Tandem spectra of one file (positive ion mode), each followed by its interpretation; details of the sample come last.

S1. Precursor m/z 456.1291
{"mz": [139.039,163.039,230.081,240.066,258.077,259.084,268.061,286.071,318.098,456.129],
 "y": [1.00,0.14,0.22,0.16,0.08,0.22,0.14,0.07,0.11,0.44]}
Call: Best ion formula, uncertain: C23H22NO9+. Collision energy 27.5.
Assigned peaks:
- 139.039: C7H7O3+
- 163.039: C9H7O3+
- 230.081: C13H12NO3+
- 240.066: C14H10NO3+
- 258.077: C14H12NO4+
- 259.084: C14H13NO4+•
- 268.061: C15H10NO4+
- 286.071: C15H12NO5+
- 318.098: C16H16NO6+
- 456.129: precursor

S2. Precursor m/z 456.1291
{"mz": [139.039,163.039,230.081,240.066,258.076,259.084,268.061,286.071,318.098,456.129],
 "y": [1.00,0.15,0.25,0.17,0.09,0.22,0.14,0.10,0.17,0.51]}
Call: Best ion formula, uncertain: C23H22NO9+. Collision energy 27.5.
Assigned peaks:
- 139.039: C7H7O3+
- 163.039: C9H7O3+
- 230.081: C13H12NO3+
- 240.066: C14H10NO3+
- 258.076: C14H12NO4+
- 259.084: C14H13NO4+•
- 268.061: C15H10NO4+
- 286.071: C15H12NO5+
- 318.098: C16H16NO6+
- 456.129: precursor

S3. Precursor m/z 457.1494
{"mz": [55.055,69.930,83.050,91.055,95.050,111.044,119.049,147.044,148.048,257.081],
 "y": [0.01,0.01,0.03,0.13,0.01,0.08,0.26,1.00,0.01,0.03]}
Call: Best ion formula, uncertain: C24H25O9+. Collision energy 27.5.
Assigned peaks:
- 91.055: C7H7+
- 111.044: C6H7O2+
- 119.049: C8H7O+
- 147.044: C9H7O2+

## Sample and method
Organism listed for the study: Laurus nobilis
MS platform: Q Exactive
Data set: Reference metabolome of Laurus nobilis, several tissues, redundant spectra removed
